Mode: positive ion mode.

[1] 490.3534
(121.0644,46) <C8H9O+>
(145.1021,17)
(147.1166,27) <C11H15+>
(161.1330,127) <C12H17+>
(162.1361,17)
(165.0918,18)
(178.1222,26) <C11H16NO+>
(255.2109,68) <C19H27+>
(256.2155,23)
(273.2210,100) <C19H29O+>
(274.2241,17)
(383.2953,41) <C26H39O2+>
(412.3217,110) <C27H42NO2+>
(413.3228,31)
(430.3312,548) <C27H44NO3+>
(431.3363,125)
(432.3394,25)
(472.3416,101) <C29H46NO4+>
(473.3488,22)
(488.3373,57)
(490.3529,999) <C29H48NO5+ (precursor)>
-> The ion is C29H48NO5+. Elutes at 3.2 min.

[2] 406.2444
(79.0543,61) <C6H7+>
(81.0699,44) <C6H9+>
(91.0543,33)
(93.0692,74) <C7H9+>
(107.0850,176) <C8H11+>
(121.1014,90) <C9H13+>
(149.1324,999) <C11H17+>
(150.1361,165)
(207.1736,57) <C14H23O+>
(209.1540,44) <C13H21O2+>
(267.1974,39)
(269.1763,66)
(329.1997,118)
(330.2005,52)
(347.1874,40)
-> Ion C19H36NO8+, likely [M+NH4]+ of C19H32O8; structure open. Class: Carboxylic acids and derivatives. Elutes at 4.1 min.

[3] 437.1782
(91.0510,21)
(98.9824,23)
(105.0703,22)
(117.0702,71) <C9H9+>
(119.0884,25)
(121.0647,21)
(129.0684,34)
(131.0861,61) <C10H11+>
(133.0635,25)
(133.1003,76) <C10H13+>
(142.0788,65)
(143.0848,31)
(145.1029,36)
(147.0804,30) <C10H11O+>
(157.0969,20)
(175.1125,101) <C12H15O+>
(235.1335,291) <C14H19O3+>
(236.1368,51)
(295.1525,54) <C14H24NaO5+>
(317.1374,147) <C18H21O5+>
(377.1558,595) <C18H26NaO7+>
(378.1575,154)
(383.2958,40)
(437.1792,999) <C20H30NaO9+ (precursor)>
-> Ion C20H30NaO9+, likely [M+Na]+ of C20H30O9; structure open. Elutes at 3.3 min.
Candidates for C20H30O9 [M+Na]+, with the chance of each: C=C(CCOC(C)=O)CC1CC(OC(C)=O)C(OC(C)=O)C(CCOC(C)=O)O1 0.11; CC(=O)OC(C)CC(CC(CC1CC2CC(CC(=O)O2)O1)OC(C)=O)OC(C)=O (in silico) 0.09; CC(=O)OC(C)CC(CC(CC1CC(OC(C)=O)C=CO1)OC(C)=O)OC(C)=O (in silico) 0.05; C=CC(CC(COC(C)=O)OC(C)=O)OC(C=C)CC(COC(C)=O)OC(C)=O 0.04; other 0.71

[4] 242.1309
(115.0536,126) <C9H7+>
(116.0621,107) <C9H8+•>
(151.0311,70)
(168.0573,999) <C9H11ClN+>
(169.0593,64)
(170.0536,55)
(172.0862,37)
(186.0677,248) <C9H13ClNO+ (piece *NC(C)C(O)c1cccc(Cl)c1)>
(242.1313,255) <C13H21ClNO+ (precursor)>
-> [M+H]+ of C13H20ClNO: threo-Dihydrobupropion, CC(NC(C)(C)C)C(O)c1cccc(Cl)c1. Elutes at 2.8 min.
Candidates for C13H20ClNO [M+H]+, with the chance of each: threo-Dihydrobupropion, CC(NC(C)(C)C)C(O)c1cccc(Cl)c1 0.93; other 0.07

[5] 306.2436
(78.0353,9)
(80.0496,137) <C5H6N+>
(83.0847,25) <C6H11+>
(84.9579,10)
(97.0674,11)
(115.0773,9)
(123.1162,11) <C9H15+>
(125.0971,10) <C8H13O+>
(135.1152,9)
(136.0726,15)
(139.1071,12)
(144.0829,10)
(151.1487,26) <C11H19+>
(151.8103,9)
(154.0613,13)
(166.1092,11)
(182.1651,10)
(183.1766,21)
(214.2177,23)
(221.1823,9)
(226.1892,10)
(227.1311,12)
(244.2163,10)
(251.2025,12)
(257.1470,10)
(287.1519,21)
(288.3000,10)
(306.2440,999) <C19H32NO2+ (precursor)>
-> The ion is C19H32NO2+. Elutes at 3.2 min.

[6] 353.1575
(85.0651,24) <C5H9O+>
(105.0696,33) <C8H9+>
(117.0669,62)
(120.0847,34)
(123.1157,48)
(133.0983,87)
(142.0819,72)
(151.1119,148) <C10H15O+>
(157.1024,39)
(159.1200,35)
(175.1142,176)
(183.1193,29)
(191.1037,30) <C10H16NaO2+>
(193.1380,43)
(195.1373,35) <C12H19O2+>
(199.1012,26)
(233.1183,45)
(235.1319,220) <C14H19O3+>
(235.1715,30)
(293.1367,392) <C14H22NaO5+>
(294.1483,45)
(295.1541,36) <C16H23O5+>
(319.2296,27)
(351.1039,28)
(351.1423,27)
(351.1708,32)
(351.2242,41)
(353.1571,999) <C16H26NaO7+ (precursor)>
-> The ion is C16H26NaO7+. Elutes at 3.3 min.
Candidates for C16H26O7 [M+Na]+, with the chance of each: CC(=O)OCC1OC(C)C(OC(C)=O)C(OC(C)=O)C(C)C1C 0.06; CC(=O)OCC(OC(C)=O)C(C)(C)C(OC(C)=O)C1OC1(C)C (in silico) 0.04; CC(=O)OCC(OC(C)=O)C(C)(CO)C(C=C(C)C)OC(C)=O (in silico) 0.03; other 0.87

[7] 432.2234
(79.0537,45) <C6H7+>
(91.0553,43)
(105.0702,42) <C8H9+>
(117.0658,51)
(121.0672,35)
(131.0869,49)
(133.0644,44) <C9H9O+>
(133.1012,118) <C10H13+>
(142.0771,62)
(145.1010,46) <C11H13+>
(157.1038,68)
(161.1328,50) <C12H17+>
(175.1111,211) <C12H15O+>
(176.1187,33)
(209.1147,33)
(235.1330,999) <C14H19O3+>
(236.1351,94)
(295.1550,169) <C16H23O5+>
(296.1536,78)
(395.2984,66)
(412.3240,108)
(414.3333,74)
(430.2164,32)
(430.2613,43)
(430.3288,58)
(432.2298,34)
-> Ion C20H34NO9+, likely [M+NH4]+ of C20H30O9; structure open. Elutes at 3.3 min.

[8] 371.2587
(105.0694,62) <C8H9+>
(107.0846,52) <C8H11+>
(119.0855,118) <C9H11+>
(121.1016,47) <C9H13+>
(131.0850,49) <C10H11+>
(143.0869,59)
(145.1012,334) <C11H13+>
(147.1173,537) <C11H15+>
(148.1212,73)
(157.1018,50) <C12H13+>
(159.1170,97) <C12H15+>
(161.1340,123)
(165.1272,62) <C11H17O+>
(171.1181,74)
(185.1346,69)
(197.1329,159) <C15H17+>
(199.1479,159) <C15H19+>
(211.1490,86) <C16H19+>
(213.1641,105) <C16H21+>
(243.1408,63)
(307.2404,112)
(308.2458,49)
(325.2524,999) <C23H33O+>
(326.2571,208)
(335.2375,144) <C24H31O+>
(353.2473,333) <C24H33O2+>
(354.2535,105)
(371.2590,735) <C24H35O3+ (precursor)>
-> The ion is C24H35O3+. Elutes at 4.0 min.

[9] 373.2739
(81.0696,159) <C6H9+>
(95.0845,99)
(105.0684,95)
(107.0864,175) <C8H11+>
(109.1043,94)
(111.0420,63)
(123.1177,100) <C9H15+>
(133.1031,74)
(145.1015,209) <C11H13+>
(147.1134,67)
(157.0986,125)
(159.1203,90)
(169.0992,71)
(171.1172,101) <C13H15+>
(173.1449,89)
(179.1445,76)
(197.1344,116)
(201.1676,66)
(211.1447,85)
(225.1634,76) <C17H21+>
(227.1833,79)
(241.1977,64)
(267.2123,101)
(337.2532,219) <C24H33O+>
(355.2640,999) <C24H35O2+>
(356.2692,351)
(371.2537,86)
(373.2792,225)
-> The ion is C24H37O3+. Elutes at 4.1 min.

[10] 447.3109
(83.0473,90)
(95.0840,109)
(109.1055,96)
(123.1165,166) <C9H15+>
(131.0848,135) <C10H11+>
(147.1160,339) <C11H15+>
(157.1049,79)
(175.1490,81) <C13H19+>
(189.1671,94)
(194.1122,105)
(205.1577,79) <C14H21O+>
(207.1187,111)
(214.1091,78)
(225.1268,93) <C16H17O+>
(227.9520,76)
(265.1804,81) <C16H25O3+>
(269.1831,129)
(286.1950,102)
(318.1839,82)
(385.7244,78)
(394.2773,100)
(411.2895,281) <C27H39O3+>
(412.2921,166)
(429.3004,999) <C27H41O4+>
(430.3067,259)
(444.2888,78)
(445.2441,409)
(445.2968,238)
-> The ion is C27H43O5+. Elutes at 3.9 min.
Candidates for C27H42O5 [M+H]+, with the chance of each: CC1CCC2(OC1)OC1CC3C4CCC5CC(O)CCC5(C)C4C(=O)C(O)C3(C)C1C2C 0.32; CC1CCC2(OC1)OC1CC3C4CC(=O)C5(O)CC(O)CCC5(C)C4CCC3(C)C1C2C 0.12; Leontogenin, CC1CCC2(OC1)OC1CC3C4C(CCC3(C)C1C2C)C1(C)CCC(O)CC1(O)C4C=O 0.05; CC(CCC(=O)O)C1CCC2(C)C3C(=O)CC4C(C)(C)C(O)CCC4(C)C3C(=O)CC12C 0.04; other 0.47

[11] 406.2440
(79.0543,75) <C6H7+>
(81.0708,45) <C6H9+>
(83.0837,33)
(93.0687,104)
(95.0866,33)
(107.0855,216) <C8H11+>
(109.0994,32)
(121.1017,52) <C9H13+>
(133.1024,76)
(145.1023,31)
(149.1329,999) <C11H17+>
(150.1377,159)
(189.1628,119) <C14H21+>
(207.1736,38)
(267.1970,58)
(327.2157,31)
(329.2000,88)
(349.2019,31)
(371.2569,46)
(373.2786,33)
-> Ion C19H36NO8+, likely [M+NH4]+ of C19H32O8; structure open. Another ion of the same compound would help confirm this. Elutes at 4.1 min.

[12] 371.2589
(105.0702,78) <C8H9+>
(107.0860,67) <C8H11+>
(117.0715,78)
(119.0845,131)
(133.1019,119) <C10H13+>
(143.0849,85) <C11H11+>
(145.1013,420) <C11H13+>
(147.1171,561) <C11H15+>
(159.1174,187) <C12H15+>
(161.1327,150) <C12H17+>
(165.1279,86) <C11H17O+>
(183.1188,76)
(187.1520,91)
(197.1326,108) <C15H17+>
(199.1498,92)
(201.1663,71)
(211.1519,161)
(213.1616,165)
(227.1828,84)
(307.2419,167) <C23H31+>
(325.2532,999) <C23H33O+>
(326.2561,453)
(335.2357,226) <C24H31O+>
(337.2528,122)
(353.2470,307) <C24H33O2+>
(354.2488,104)
(355.2635,470)
(371.2589,933) <C24H35O3+ (precursor)>
-> The ion is C24H35O3+. Elutes at 4.1 min.

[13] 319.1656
(102.0702,78)
(106.0649,78) <C7H8N+>
(124.0747,113) <C7H10NO+>
(132.0771,89)
(133.0625,85)
(134.0611,284)
(135.0667,137)
(136.0742,121)
(148.0760,999) <C9H10NO+>
(149.0800,68)
(166.0861,974) <C9H12NO2+>
(167.0883,102)
(174.0878,54)
(176.0707,123) <C10H10NO2+>
(194.0808,663) <C10H12NO3+>
(195.0843,105)
(229.1364,62)
(259.1504,92)
(273.1605,226) <C16H21N2O2+>
(274.1661,106)
(284.0914,57)
(291.1696,239) <C16H23N2O3+>
(301.1239,66)
(301.1556,303) <C17H21N2O3+>
(302.0983,75)
(303.1093,59)
(304.1160,58)
(319.1636,180) <C17H23N2O4+ (precursor)>
-> Ion C17H23N2O4+, likely [M+H]+ of C17H22N2O4; structure open. Elutes at 2.9 min.

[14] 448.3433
(80.0544,98)
(87.0435,102) <C4H7O2+>
(89.0593,538)
(100.0751,35)
(102.0680,60)
(107.0700,39)
(111.0737,56)
(119.0879,30)
(124.0812,90)
(128.0717,50)
(131.0719,35)
(133.0861,310)
(134.0904,35)
(146.0928,33)
(147.1182,40)
(155.0970,65)
(161.1329,86) <C12H17+>
(166.0903,30)
(177.1141,121)
(221.1417,32)
(255.2123,120)
(273.2239,51)
(428.3172,61)
(430.3326,999) <C27H44NO3+>
(431.3358,233)
(432.3407,30)
(446.2043,46)
(448.3448,270) <C27H46NO4+ (precursor)>
-> The ion is C27H46NO4+. Class: Steroids and steroid derivatives. Elutes at 3.0 min.

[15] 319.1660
(106.0650,31)
(120.0815,60) <C8H10N+>
(124.0763,97) <C7H10NO+>
(126.0902,44)
(132.0772,31)
(134.0605,147) <C8H8NO+>
(135.0671,62)
(136.0750,34)
(148.0754,870) <C9H10NO+>
(149.0826,88)
(166.0868,999) <C9H12NO2+>
(167.0902,79)
(176.0706,96) <C10H10NO2+>
(194.0813,714) <C10H12NO3+>
(195.0834,77)
(256.0960,39)
(259.1416,52)
(273.1607,396) <C16H21N2O2+>
(274.1633,75)
(291.1695,224) <C16H23N2O3+>
(292.1745,75)
(299.1389,31)
(301.1541,401) <C17H21N2O3+>
(302.1036,63)
(302.1625,55)
(303.1048,33)
(317.1523,36)
(319.1644,225) <C17H23N2O4+ (precursor)>
-> Ion C17H23N2O4+, likely [M+H]+ of C17H22N2O4; structure open. Elutes at 2.9 min.

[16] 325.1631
(81.0699,73) <C6H9+>
(83.0095,18) <C2H4NaO2+>
(95.0845,8)
(123.1163,262) <C9H15+>
(124.1181,26)
(163.1478,23) <C12H19+>
(181.1614,9)
(183.1387,17) <C11H19O2+>
(205.1202,12) <C11H18NaO2+>
(243.1591,36) <C13H23O4+>
(263.1643,64)
(264.1645,14)
(265.1409,251) <C13H22NaO4+>
(266.1442,26)
(323.1828,225)
(325.1630,999) <C15H26NaO6+ (precursor)>
-> Ion C15H26NaO6+, likely [M+Na]+ of C15H26O6; structure open. Elutes at 3.9 min.
Candidates for C15H26O6 [M+Na]+, with the chance of each: 2,2-bis(acetyloxymethyl)heptyl acetate, CCCCCC(COC(C)=O)(COC(C)=O)COC(C)=O 0.08; (3,6-diacetyloxy-2,4-dimethylheptyl) acetate, CC(=O)OCC(C)C(OC(C)=O)C(C)CC(C)OC(C)=O 0.08; other 0.84

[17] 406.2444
(79.0523,69)
(81.0678,52)
(93.0690,158) <C7H9+>
(107.0848,268) <C8H11+>
(108.0917,31)
(109.1019,34)
(121.1003,147) <C9H13+>
(149.1322,999) <C11H17+>
(150.1347,53)
(167.1467,38)
(205.1633,45)
(209.1532,41) <C13H21O2+>
(267.1942,43)
(269.1735,61)
(329.1952,127) <C17H29O6+>
(330.2068,34)
(349.2035,32)
-> Ion C19H36NO8+, likely [M+NH4]+ of C19H32O8; structure open. Class: Carboxylic acids and derivatives. Elutes at 4.1 min.

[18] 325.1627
(81.0693,66) <C6H9+>
(83.0109,14) <C2H4NaO2+>
(123.1164,255) <C9H15+>
(124.1203,19)
(141.1265,9)
(163.1468,9)
(183.1381,36) <C11H19O2+>
(205.1231,17) <C13H17O2+>
(243.1587,30) <C13H23O4+>
(263.1605,53)
(264.1689,16)
(265.1402,229) <C13H22NaO4+>
(266.1419,25)
(323.1818,124)
(325.1620,999) <C15H26NaO6+ (precursor)>
-> Ion C15H26NaO6+, likely [M+Na]+ of C15H26O6; structure open. Elutes at 3.9 min.
Candidates for C15H26O6 [M+Na]+, with the chance of each: 2,2-bis(acetyloxymethyl)heptyl acetate, CCCCCC(COC(C)=O)(COC(C)=O)COC(C)=O 0.08; (3,6-diacetyloxy-2,4-dimethylheptyl) acetate, CC(=O)OCC(C)C(OC(C)=O)C(C)CC(C)OC(C)=O 0.08; other 0.84

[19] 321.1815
(83.0865,81)
(84.0843,62)
(108.0806,383) <C7H10N+>
(126.0908,229) <C7H12NO+>
(132.0829,65)
(134.0611,68)
(136.0758,331) <C8H10NO+>
(137.0788,57)
(148.0764,251) <C9H10NO+>
(150.0925,462)
(166.0856,200) <C9H12NO2+>
(168.1020,999) <C9H14NO2+>
(178.0865,512) <C10H12NO2+>
(179.1217,60)
(194.0804,190) <C10H12NO3+>
(196.0961,477) <C10H14NO3+>
(215.1305,57)
(258.1070,78)
(261.1532,55)
(275.1755,275) <C16H23N2O2+>
(276.1802,68)
(293.1850,325) <C16H25N2O3+>
(294.1877,107)
(301.1546,113)
(303.1694,397) <C17H23N2O3+>
(304.1152,79)
(304.1735,232)
(321.1811,263) <C17H25N2O4+ (precursor)>
-> Ion C17H25N2O4+, likely [M+H]+ of C17H24N2O4; structure open. Elutes at 2.9 min.

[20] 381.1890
(79.0545,23) <C6H7+>
(81.0711,16)
(93.0691,18) <C7H9+>
(105.0693,14) <C8H9+>
(119.0844,14)
(121.1009,100) <C9H13+>
(122.1062,17)
(135.1177,11) <C10H15+>
(139.1117,11) <C9H15O+>
(151.0777,11)
(161.1327,50) <C12H17+>
(179.1413,25) <C10H20NaO+>
(201.1266,11) <C14H17O+>
(237.1459,21) <C12H22NaO3+>
(239.1665,12)
(261.1490,35) <C16H21O3+>
(262.1479,12)
(263.1279,17) <C15H19O4+>
(299.1911,11)
(319.1508,44) <C16H24NaO5+>
(321.1684,255) <C16H26NaO5+>
(322.1723,89)
(323.1447,74)
(346.2744,16)
(363.3007,75)
(364.3061,17)
(379.1722,72)
(381.1892,999) <C18H30NaO7+ (precursor)>
-> Ion C18H30NaO7+, likely [M+Na]+ of C18H30O7; structure open. Class: Carboxylic acids and derivatives. Elutes at 3.6 min.
Candidates for C18H30O7 [M+Na]+, with the chance of each: 2-[6-(2,4-diacetyloxybutyl)-3-methyloxan-2-yl]ethyl acetate, CC(=O)OCCC(CC1CCC(C)C(CCOC(C)=O)O1)OC(C)=O 0.18; other 0.82

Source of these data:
Organism or sample type: Homo sapiens
Mass spectrometer: maXis
This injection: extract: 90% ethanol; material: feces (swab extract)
Data set: AMG 500 09202016
